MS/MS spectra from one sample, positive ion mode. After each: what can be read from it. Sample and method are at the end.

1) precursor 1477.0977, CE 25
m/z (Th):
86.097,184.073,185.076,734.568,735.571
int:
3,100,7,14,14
Ion formula probably C80H156N3O16P2+. Elutes at 9.6 min.

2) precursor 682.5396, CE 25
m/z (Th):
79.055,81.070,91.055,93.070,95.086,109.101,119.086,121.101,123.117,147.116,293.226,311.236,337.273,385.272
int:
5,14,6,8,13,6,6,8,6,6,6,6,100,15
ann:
C6H7+,C6H9+,C7H7+,C7H9+,C7H11+,C8H13+,C9H11+,C9H13+,C9H15+,C11H15+,C22H29+,-,-,-
[M+NH4]+ of DG 18:2_22:6, C43H68O5 (rule-based lipid annotation). Elutes at 9.6 min.

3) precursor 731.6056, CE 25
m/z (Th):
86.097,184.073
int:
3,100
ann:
-,C5H15NO4P+
Composition C41H84N2O6P+; not identified further. Elutes at 9.6 min.

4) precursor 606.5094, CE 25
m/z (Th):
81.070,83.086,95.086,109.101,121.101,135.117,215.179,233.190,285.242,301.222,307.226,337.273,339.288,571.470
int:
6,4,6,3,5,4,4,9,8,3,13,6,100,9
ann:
C6H9+,-,C7H11+,-,C9H13+,C10H15+,C16H23+,C16H25O+,C17H33O3+,-,-,C21H37O3+,-,-
Head-group and chain ions give diacylglycerol: DG 16:3_18:1, C37H64O5, [M+NH4]+. Double-bond positions are not determined. Elutes at 9.7 min.

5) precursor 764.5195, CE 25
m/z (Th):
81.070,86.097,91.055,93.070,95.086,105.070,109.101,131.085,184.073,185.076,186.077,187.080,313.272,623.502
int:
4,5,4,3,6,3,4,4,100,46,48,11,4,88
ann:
C6H9+,C5H12N+,-,-,C7H11+,-,-,-,C5H15NO4P+,-,C8H12NO4+,-,-,-
Composition C43H75NO8P+; not identified further. Elutes at 9.7 min.

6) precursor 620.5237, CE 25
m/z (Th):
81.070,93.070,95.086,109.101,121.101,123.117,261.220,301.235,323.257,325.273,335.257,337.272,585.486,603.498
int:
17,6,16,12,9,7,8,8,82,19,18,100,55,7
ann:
C6H9+,C7H9+,C7H11+,C8H13+,C9H13+,C9H15+,-,-,-,C20H37O3+,C21H35O3+,-,C38H65O4+ loss of H2O + NH3,C38H67O5+ loss of NH3
Lipid: DG 17:2_18:2 (C38H66O5, [M+NH4]+). Elutes at 9.7 min.

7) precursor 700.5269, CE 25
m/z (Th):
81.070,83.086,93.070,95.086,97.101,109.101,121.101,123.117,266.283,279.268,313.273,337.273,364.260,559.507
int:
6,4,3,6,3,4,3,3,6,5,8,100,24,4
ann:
-,-,C7H9+,C7H11+,C7H13+,C8H13+,C9H13+,C9H15+,-,-,-,-,C22H36O4+•,-
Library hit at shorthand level: PE O-34:3 | C39H74NO7P | [M+H]+. Elutes at 9.7 min.

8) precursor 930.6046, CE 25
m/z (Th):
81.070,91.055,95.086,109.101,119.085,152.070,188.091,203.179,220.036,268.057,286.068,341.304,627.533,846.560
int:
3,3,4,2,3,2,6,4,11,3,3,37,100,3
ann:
-,-,C7H11+,-,-,-,C8H14NO4+,C15H23+,C7H11NO5P+,-,-,-,C41H71O4+,-
C49H89NO13P+; most likely C49H88NO13P as [M+H]+. No structure assigned. Likely class: Glycerophospholipids. Elutes at 9.8 min.
Chance of each structure for C49H88NO13P [M+H]+: CCCCCC=CCC=CCC=CCC=CCCCC(=O)OC(COC(=O)CCCCCCCCCCCCCCCCC)COP(=O)(O)OCCNCC1(O)OCC(O)C(O)C1O: 48%; none of these: 52%

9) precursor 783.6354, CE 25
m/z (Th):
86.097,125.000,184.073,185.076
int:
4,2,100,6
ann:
C5H12N+,-,C5H15NO4P+,-
C45H88N2O6P+; most likely C45H87N2O6P as [M+H]+. No structure assigned. Likely class: Sphingolipids. Elutes at 9.8 min.

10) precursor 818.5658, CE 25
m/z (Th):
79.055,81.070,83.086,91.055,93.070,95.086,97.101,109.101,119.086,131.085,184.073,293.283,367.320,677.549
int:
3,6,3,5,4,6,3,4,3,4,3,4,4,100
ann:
-,C6H9+,-,C7H7+,C7H9+,C7H11+,-,-,-,-,-,C20H37O+,C23H43O3+,-
Lipid: PE 42:7 (C47H80NO8P, [M+H]+). Sum composition; the individual chains are not resolved. Elutes at 9.9 min.

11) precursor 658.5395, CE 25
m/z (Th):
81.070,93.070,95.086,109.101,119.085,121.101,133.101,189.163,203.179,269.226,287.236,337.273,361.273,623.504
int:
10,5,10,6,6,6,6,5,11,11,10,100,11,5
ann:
C6H9+,C7H9+,C7H11+,C8H13+,C9H11+,C9H13+,C10H13+,C14H21+,C15H23+,-,-,-,-,C41H67O4+ loss of H2O + NH3
[M+NH4]+ of DG 18:2_20:4, C41H68O5 (rule-based lipid annotation). Chain lengths come from the fragments; sn-positions and double-bond positions are open. Elutes at 9.9 min.

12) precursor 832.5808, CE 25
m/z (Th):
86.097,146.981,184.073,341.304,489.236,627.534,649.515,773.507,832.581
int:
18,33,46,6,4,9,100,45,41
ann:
C5H12N+,C2H5NaO4P+,-,-,-,-,-,C43H75NaO8P+ loss of C3H9N,precursor
C46H84NNaO8P+; most likely C46H84NO8P as [M+Na]+. No structure assigned. Elutes at 9.9 min.

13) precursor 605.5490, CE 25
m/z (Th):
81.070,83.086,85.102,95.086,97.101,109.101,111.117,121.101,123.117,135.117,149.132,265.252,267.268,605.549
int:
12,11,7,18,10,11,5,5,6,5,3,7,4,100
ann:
C6H9+,C6H11+,C6H13+,C7H11+,C7H13+,C8H13+,C8H15+,C9H13+,C9H15+,C10H15+,C11H17+,C18H33O+,C18H35O+,precursor
C39H73O4+; most likely C39H74O5 as [M+H-H2O]+. No structure assigned. Elutes at 9.9 min.

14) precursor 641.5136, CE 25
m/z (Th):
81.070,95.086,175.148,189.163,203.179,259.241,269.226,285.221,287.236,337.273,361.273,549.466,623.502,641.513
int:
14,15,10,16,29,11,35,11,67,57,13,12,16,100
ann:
C6H9+,C7H11+,C13H19+,C14H21+,C15H23+,-,C20H29+,C20H29O+,C20H31O+,-,C23H37O3+,C38H61O2+ loss of C3H8O3,C41H67O4+ loss of H2O,precursor
C41H69O5+; most likely C41H68O5 as [M+H]+. No structure assigned. Elutes at 9.9 min.

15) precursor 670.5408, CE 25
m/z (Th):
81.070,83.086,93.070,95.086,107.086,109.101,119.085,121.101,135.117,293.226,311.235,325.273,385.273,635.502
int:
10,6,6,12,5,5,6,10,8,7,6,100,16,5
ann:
C6H9+,C6H11+,C7H9+,C7H11+,C8H11+,C8H13+,C9H11+,C9H13+,C10H15+,C22H29+,-,C20H37O3+,C25H37O3+,C42H67O4+ loss of H2O + NH3
Head-group and chain ions give diacylglycerol: DG 17:1_22:6, C42H68O5, [M+NH4]+. Elutes at 9.9 min.

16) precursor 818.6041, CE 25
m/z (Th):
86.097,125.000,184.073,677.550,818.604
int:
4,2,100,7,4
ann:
C5H12N+,-,C5H15NO4P+,-,precursor
Lipid: PC O-40:7 (C48H84NO7P, [M+H]+). Elutes at 9.9 min.

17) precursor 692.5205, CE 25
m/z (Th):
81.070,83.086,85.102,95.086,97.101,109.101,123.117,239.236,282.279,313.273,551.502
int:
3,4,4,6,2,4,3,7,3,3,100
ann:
-,-,C6H13+,C7H11+,-,C8H13+,-,-,-,-,C35H67O4+ loss of C2H8NO4P
Lipid: PE 32:0 (C37H74NO8P, [M+H]+). Elutes at 10.0 min.

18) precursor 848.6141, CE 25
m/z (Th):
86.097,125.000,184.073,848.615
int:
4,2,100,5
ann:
C5H12N+,-,C5H15NO4P+,precursor
C49H87NO8P+; most likely C49H86NO8P as [M+H]+. No structure assigned. Likely class: Glycerophospholipids. Elutes at 10.1 min.

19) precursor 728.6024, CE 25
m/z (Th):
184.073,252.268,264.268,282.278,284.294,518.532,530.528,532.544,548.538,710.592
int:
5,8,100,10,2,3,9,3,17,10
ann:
-,-,-,-,-,-,C36H68NO+ loss of C6H14O7,-,-,C42H80NO7+ loss of H2O
HexCer 18:1;O2/18:0, C42H81NO8, [M+H]+; hexosylceramide by its class-specific fragments. Elutes at 10.1 min.

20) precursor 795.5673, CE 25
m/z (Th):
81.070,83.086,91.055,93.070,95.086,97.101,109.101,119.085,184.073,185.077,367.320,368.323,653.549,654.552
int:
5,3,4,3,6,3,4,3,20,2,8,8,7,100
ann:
-,-,C7H7+,C7H9+,C7H11+,C7H13+,C8H13+,C9H11+,C5H15NO4P+,-,C23H43O3+,-,-,-
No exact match. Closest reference: PC 37:5 ([M+H]+ 794.5694), shifted by +0.9952 (+N -CH). Likely C44H79N2O8P, observed as [M+H]+. The scaffold is a hypothesis. Elutes at 10.1 min.

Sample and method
Acquired on: Thermo Q Exactive Plus Orbitrap
Run type: pooled QC
Method: positive mode, reversed phase C18
Sample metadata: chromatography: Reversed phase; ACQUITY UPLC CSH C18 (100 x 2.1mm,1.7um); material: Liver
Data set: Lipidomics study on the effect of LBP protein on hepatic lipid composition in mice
